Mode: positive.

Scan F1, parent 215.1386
70.066 = 37 C4H8N+; 71.070 = 6; 72.080 = 32 C4H10N+; 84.080 = 4 C5H10N+; 84.960 = 5; 116.070 = 100 C5H10NO2+ (loss of C5H9NO); 117.075 = 4; 125.070 = 25 C6H9N2O+ (loss of C4H10O2); 147.033 = 5; 195.077 = 6
Result: Likely formula C10H18N2O3 ([M+H]+, ion C10H19N2O3+). Class: Carboxylic acids and derivatives. Retention 0.4 min.

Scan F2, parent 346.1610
72.081 = 46 C4H10N+; 88.039 = 18 C3H6NO2+; 90.054 = 16 C3H8NO2+; 99.055 = 8 C4H7N2O+; 114.091 = 100 C6H12NO+; 124.039 = 29 C6H6NO2+; 129.067 = 6; 141.067 = 6; 142.086 = 19 C7H12NO2+; 145.059 = 16; 159.076 = 21 C6H11N2O3+; 170.044 = 24 C7H8NO4+; 187.073 = 14 C10H9N3O+•; 205.081 = 19 C7H13N2O5+
Result: Likely formula C14H23N3O7 ([M+H]+, ion C14H24N3O7+). Class: Polypeptides. Retention 1.5 min.
Chance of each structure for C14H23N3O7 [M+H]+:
  CC(=O)NC(C(=O)NC(CC(=O)O)C(=O)NC(C)C(=O)O)C(C)C (in silico) (0.22)
  CC(=O)NC(C(=O)NC(C)C(=O)NC(CC(=O)O)C(=O)O)C(C)C (0.03)
  something else (0.75)

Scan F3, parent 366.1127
85.039 = 4 C3H5N2O+; 113.035 = 12 C4H5N2O2+; 114.037 = 44 C5H8NS+; 115.039 = 5; 142.032 = 6 C6H8NOS+; 160.042 = 100 C6H10NO2S+; 161.045 = 7; 162.039 = 11 C5H8NO5+
Result: Likely formula C16H19N3O5S ([M+H]+, ion C16H20N3O5S+). Class: Peptidomimetics. Retention 1.6 min.
Chance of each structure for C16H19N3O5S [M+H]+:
  amoxicillin diketopiperazine, CC1(C)SC(C2NC(=O)C(c3ccc(O)cc3)NC2=O)NC1C(=O)O (0.18)
  something else (0.82)

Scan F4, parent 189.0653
116.046 = 4; 120.045 = 29 C7H6NO+ (loss of C3H3NO); 121.050 = 4; 143.061 = 4 C9H7N2+ (loss of CH2O2); 144.045 = 26 C9H6NO+ (loss of CH3NO); 145.047 = 4; 161.070 = 8; 171.056 = 100 C10H7N2O+ (loss of H2O); 172.058 = 7; 189.066 = 21 C10H9N2O2+ (precursor)
Result: Likely formula C10H8N2O2 ([M+H]+, ion C10H9N2O2+). Retention 1.7 min.

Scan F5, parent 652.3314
169.134 = 11 C9H17N2O+; 195.114 = 12; 197.131 = 12; 244.096 = 6 C14H14NO3+; 266.182 = 11 C9H24N5O4+; 294.181 = 55 C15H24N3O3+; 295.186 = 7; 324.115 = 6 C9H18N5O8+; 341.144 = 7; 409.245 = 100; 410.246 = 22; 438.194 = 6 C14H28N7O9+; 537.267 = 8; 652.336 = 6 C29H46N7O10+ (precursor)
Result: Likely formula C29H45N7O10 ([M+H]+, ion C29H46N7O10+). Class: Polypeptides. Retention 2.8 min.

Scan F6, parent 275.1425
100.039 = 13 C4H6NO2+; 102.091 = 9 C5H12NO+; 120.079 = 11; 128.053 = 100 C6H10NS+; 129.055 = 4; 130.049 = 5 C5H8NO3+; 143.118 = 4 C7H15N2O+; 146.063 = 11 C6H12NOS+; 174.059 = 52 C7H12NO2S+; 275.142 = 7 C12H23N2O3S+ (precursor)
Result: Tentative composition C12H23N2O3S+. Retention 3.0 min.

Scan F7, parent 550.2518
136.076 = 100 C8H10NO+; 137.078 = 8; 197.129 = 17; 205.097 = 7 C11H13N2O2+; 223.108 = 34 C11H15N2O3+; 224.110 = 5; 225.124 = 7 C11H17N2O3+; 239.103 = 11 C11H15N2O4+; 251.101 = 6; 294.146 = 5; 312.156 = 8; 429.212 = 7
Result: Likely formula C25H35N5O9 ([M+H]+, ion C25H36N5O9+). Class: Polypeptides. Retention 3.0 min.
Chance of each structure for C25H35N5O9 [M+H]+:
  CC(C)CC(NC(=O)C1CCC(=O)N1)C(=O)NC(CO)C(=O)NC(Cc1ccc(O)cc1)C(=O)NCC(=O)O (in silico) (0.12)
  CCC(C)C(NC(=O)C1CCC(=O)N1)C(=O)NC(CO)C(=O)NC(Cc1ccc(O)cc1)C(=O)NCC(=O)O (in silico) (0.04)
  something else (0.84)

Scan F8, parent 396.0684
93.070 = 5 C7H9+; 114.038 = 4 C5H8NS+; 120.082 = 26 C8H10N+; 135.055 = 21 C7H7N2O+; 136.074 = 9; 150.091 = 37 C9H12NO+; 151.098 = 16; 160.044 = 7; 168.101 = 8; 182.063 = 100 C9H12NOS+; 183.068 = 10; 283.131 = 15 C16H17N3O2+•; 316.111 = 47 C16H18N3O2S+ (loss of SO3); 317.117 = 7
Result: Likely formula C16H17N3O5S2 ([M+H]+, ion C16H18N3O5S2+). Retention 3.0 min.
Chance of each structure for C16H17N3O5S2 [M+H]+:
  COc1c(C)cnc(CSc2nc3ccc(OS(=O)(=O)O)cc3[nH]2)c1C (in silico) (0.22)
  something else (0.78)

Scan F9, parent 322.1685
81.070 = 33 C6H9+; 87.026 = 16 C4H7S+; 95.088 = 16; 105.001 = 15 C3H5O2S+; 105.070 = 15 C8H9+; 107.086 = 19 C8H11+; 119.085 = 25 C9H11+; 121.101 = 30 C9H13+; 123.116 = 23; 135.117 = 13 C10H15+; 147.116 = 100 C11H15+; 165.127 = 36 C11H17O+; 169.099 = 13; 183.136 = 11
Result: Likely formula C14H27NO5S ([M+H]+, ion C14H28NO5S+). Class: Carboxylic acids and derivatives. Retention 3.2 min.

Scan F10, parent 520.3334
87.043 = 7; 89.059 = 78 C4H9O2+ from *CCOCCO; 133.085 = 100 C6H13O3+ from *CCOCCOCCO; 134.089 = 8; 173.091 = 7; 175.096 = 8 C8H15O4+; 177.111 = 40; 221.138 = 10 C10H21O5+ from *CCOCCOCCOCCOCCO; 271.062 = 11; 503.304 = 20 C22H47O12+ (loss of NH3)
Result: undecaethylene glycol, OCCOCCOCCOCCOCCOCCOCCOCCOCCOCCOCCO; C22H46O12, [M+NH4]+. No standard was run. Class: Organooxygen compounds. Retention 3.2 min.
Chance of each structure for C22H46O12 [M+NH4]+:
  undecaethylene glycol, OCCOCCOCCOCCOCCOCCOCCOCCOCCOCCOCCO (0.93)
  something else (0.07)

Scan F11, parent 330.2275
70.066 = 14 C4H8N+; 81.071 = 9 C6H9+; 85.029 = 100 C4H5O2+; 105.070 = 14 C8H9+; 109.100 = 36; 123.119 = 7; 133.102 = 35; 144.081 = 8 C10H10N+; 144.102 = 11 C7H14NO2+; 151.053 = 8 C12H7+; 151.111 = 13 C10H15O+; 253.140 = 14; 282.144 = 12; 330.227 = 54 C17H32NO5+ (precursor)
Result: Fragments are those of a acylcarnitine. Mass fits CAR 10:1;O, C17H31NO5, as [M+H]+. Retention 3.2 min.

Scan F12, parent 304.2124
84.080 = 5; 85.029 = 100 C4H5O2+; 125.097 = 5; 144.102 = 14 C7H14NO2+; 145.048 = 8 C6H9O4+; 304.212 = 31 C15H30NO5+ (precursor)
Result: Fragments are those of a acylcarnitine. Mass fits CAR 8:0;O, C15H29NO5, as [M+H]+. Retention 3.3 min.

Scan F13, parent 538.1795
122.061 = 14 C7H8NO+; 128.053 = 19 C6H10NS+; 159.058 = 41 C6H11N2OS+; 160.042 = 35 C6H10NO2S+; 174.058 = 98 C7H12NO2S+; 183.060 = 33; 189.065 = 14 C10H9N2O2+; 258.090 = 15; 278.138 = 15 C15H20NO4+; 323.105 = 12 C15H19N2O4S+; 332.111 = 100; 333.114 = 27; 349.086 = 15; 389.124 = 11
Result: Likely formula C23H31N5O6S2 ([M+H]+, ion C23H32N5O6S2+). Retention 3.3 min.
Chance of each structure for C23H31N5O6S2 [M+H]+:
  CC1(C)SC(CNC(=O)C2N3C(=O)C(NC(=O)C(N)c4ccc(O)cc4)C3SC2(C)C)NC1C(=O)O (in silico) (0.23)
  something else (0.77)

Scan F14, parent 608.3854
87.044 = 9 C4H7O2+; 89.059 = 62 C4H9O2+ from *CCOCCO; 133.086 = 100 C6H13O3+ from *CCOCCOCCO; 134.088 = 6; 177.111 = 49 C8H17O4+ from *CCOCCOCCOCCO; 187.108 = 5; 221.138 = 7 C10H21O5+ from *CCOCCOCCOCCOCCO; 255.064 = 32 C15H11O4+; 265.162 = 5; 277.049 = 47; 278.049 = 5; 335.026 = 6; 591.353 = 11; 592.365 = 5
Result: HO-PEG13-OH, OCCOCCOCCOCCOCCOCCOCCOCCOCCOCCOCCOCCOCCO; C26H54O14, [M+NH4]+. No standard was run. Class: Organooxygen compounds. Retention 3.4 min.
Chance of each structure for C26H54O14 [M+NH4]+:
  HO-PEG13-OH, OCCOCCOCCOCCOCCOCCOCCOCCOCCOCCOCCOCCOCCO (0.90)
  something else (0.10)

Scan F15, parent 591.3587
86.096 = 5; 87.044 = 5 C4H7O2+; 89.059 = 15 C4H9O2+; 120.083 = 6; 133.087 = 14; 177.116 = 4; 223.154 = 8 C10H23O5+; 251.151 = 8; 255.065 = 100 C15H11O4+; 256.068 = 13; 271.063 = 5; 429.141 = 5
Result: Ion formula C26H55O14+; adduct and structure open. This ion alone may not settle the call. Retention 3.4 min.

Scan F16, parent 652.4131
89.060 = 65 C4H9O2+; 116.071 = 9; 133.085 = 100 C6H13O3+; 134.090 = 9; 136.077 = 6; 159.094 = 7; 175.094 = 8; 177.113 = 43 C8H17O4+; 221.138 = 15 C10H21O5+; 265.165 = 9 C12H25O6+; 285.078 = 8; 309.189 = 7; 635.385 = 28 C28H59O15+ (loss of NH3); 652.407 = 9 C28H62NO15+ (precursor)
Result: Ion formula C28H62NO15+; adduct and structure open. Class: Organooxygen compounds. Retention 3.4 min.

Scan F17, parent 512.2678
126.021 = 20 C2H8NO3S+; 199.148 = 7 C15H19+; 208.065 = 6 C7H14NO4S+; 209.132 = 100 C16H17+; 210.136 = 19; 227.143 = 14 C16H19O+; 315.212 = 10 C24H27+; 333.222 = 38 C24H29O+; 334.224 = 11; 351.232 = 25 C24H31O2+; 352.236 = 6; 458.235 = 7 C26H36NO4S+ (loss of 3 H2O); 476.246 = 18 C26H38NO5S+ (loss of 2 H2O); 477.249 = 6
Result: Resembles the [M+H]+ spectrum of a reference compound (CC(CCC(=O)NCCS(=O)(=O)O)C1CCC2C3C(O)CC4CC(=O)CCC4(C)C3CC(O)C12C, m/z 514.2833); the precursor differs by -H2. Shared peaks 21, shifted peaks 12. That gives C26H41NO7S ([M+H]+). Treat the relationship as a lead only. Retention 4.0 min.

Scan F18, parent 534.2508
126.021 = 10; 148.004 = 100 C2H7NNaO3S+; 335.240 = 14 C21H35OS+; 373.211 = 8; 391.225 = 11; 409.236 = 53; 410.239 = 20; 460.248 = 10 C24H39NNaO4S+ (loss of C2H2O3); 462.268 = 21; 463.277 = 9; 478.257 = 16 C24H41NNaO5S+ (loss of C2O2); 484.244 = 11; 498.228 = 11; 534.249 = 17 C26H41NNaO7S+ (precursor)
Result: Likely formula C26H41NO7S ([M+Na]+, ion C26H41NNaO7S+). Class: Steroids and steroid derivatives. Retention 4.0 min.

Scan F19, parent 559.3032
144.104 = 10; 148.004 = 93 C2H7NNaO3S+; 149.999 = 5; 290.209 = 19 C16H29NNaO2+; 335.236 = 6; 374.229 = 7; 375.215 = 30; 376.221 = 8; 398.201 = 14; 430.228 = 20; 500.230 = 29 C22H39NNaO8S+ (loss of C3H9N); 501.235 = 9; 556.252 = 6; 559.303 = 100 C25H48N2NaO8S+ (precursor)
Result: Likely formula C25H48N2O8S ([M+Na]+, ion C25H48N2NaO8S+). Class: Fatty Acyls. Retention 4.6 min.
Chance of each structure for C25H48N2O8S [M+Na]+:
  C[N+](C)(C)CC(CC(=O)[O-])OC(=O)CCCCCCCCCCCCCCC(=O)NCCS(=O)(=O)O (in silico) (0.22)
  something else (0.78)

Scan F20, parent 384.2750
85.028 = 100 C4H5O2+; 91.055 = 15; 93.070 = 33 C7H9+; 95.084 = 12; 107.087 = 19; 121.101 = 32 C9H13+; 135.081 = 13 C9H11O+; 144.103 = 39; 157.049 = 30 C7H9O4+; 161.134 = 11; 163.149 = 44 C12H19+; 187.150 = 11; 205.159 = 35 C14H21O+; 384.274 = 97 C21H38NO5+ (precursor)
Result: Ion formula C21H38NO5+; adduct and structure open. Class: Fatty Acyls. Retention 4.6 min.

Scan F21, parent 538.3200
126.022 = 32 C2H8NO3S+; 173.134 = 17; 250.110 = 20 C10H20NO4S+; 269.189 = 29 C19H25O+; 297.221 = 16 C21H29O+; 367.300 = 21 C26H39O+; 377.284 = 64 C27H37O+; 378.286 = 18; 395.294 = 100 C27H39O2+; 396.297 = 35; 502.298 = 48 C29H44NO4S+ (loss of 2 H2O); 503.302 = 18; 520.309 = 62 C29H46NO5S+ (loss of H2O); 521.312 = 28
Result: Ion formula C29H48NO6S+; adduct and structure open. Class: Steroids and steroid derivatives. Retention 4.8 min.

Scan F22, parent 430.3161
85.031 = 7; 95.084 = 10; 107.085 = 9 C8H11+; 109.102 = 12 C8H13+; 121.101 = 19 C9H13+; 135.117 = 21 C10H15+; 141.125 = 7; 149.135 = 7; 177.125 = 7; 191.179 = 29 C14H23+; 209.190 = 16 C14H25O+; 353.229 = 12; 379.300 = 16; 430.316 = 100
Result: Ion formula C23H44NO6+; adduct and structure open. Retention 5.0 min.

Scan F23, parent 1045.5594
129.053 = 7; 163.061 = 9 C6H11O5+; 201.163 = 8 C15H21+; 203.180 = 6 C15H23+; 205.161 = 7; 217.197 = 11; 257.224 = 6; 405.352 = 20 C30H45+; 423.364 = 100 C30H47O+; 424.366 = 37; 425.369 = 8; 581.382 = 12 C36H53O6+; 599.392 = 17 C36H55O7+; 600.396 = 7
Result: Likely formula C52H84O21 ([M+H]+, ion C52H85O21+). Retention 5.2 min.
Chance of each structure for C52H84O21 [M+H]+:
  CC1OC(OC2C(OC3C(OC4CCC5(C)C(CCC6(C)C5CC=C5C7CC(C)(C)CC(OC8OCC(O)C(O)C8O)C7(C)CCC56C)C4(C)CO)OC(C(=O)O)C(O)C3O)OCC(O)C2O)C(O)C(O)C1O (0.18)
  something else (0.82)

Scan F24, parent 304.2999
91.054 = 100 C7H7+; 212.237 = 76 C14H30N+ (loss of C7H8); 213.238 = 9; 304.300 = 65 C21H38N+ (precursor)
Result: Ion formula C21H38N+; adduct and structure open. Class: Benzene and substituted derivatives. Retention 6.3 min.

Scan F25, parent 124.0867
62.930 = 12; 64.927 = 10; 66.034 = 3 C4H4N+ (loss of C2H6N2); 83.061 = 40 C4H7N2+ (loss of C2H3N); 106.065 = 6; 107.061 = 12 C6H7N2+ (loss of NH3); 122.096 = 9; 124.087 = 100 C6H10N3+ (precursor)
Result: Ion formula C6H10N3+; adduct and structure open. Class: Diazines. Retention 12.1 min.

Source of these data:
Source: Acinonyx jubatus
Instrument: maXis
Preparation in this study: Fecal samples dried, extracted with cold 50% methanol, homogenized and centrifuged. UHPLC with a Kinetex C18 column, water/acetonitrile with 0.1% formic acid gradient, Bruker maXis Q-TOF, positive mode data-dependent MS/MS.
Material: feces
Extract: 50% methanol
Method: C18 UHPLC, maXis Q-TOF, positive mode
Treatment: beef-only diet
Dataset: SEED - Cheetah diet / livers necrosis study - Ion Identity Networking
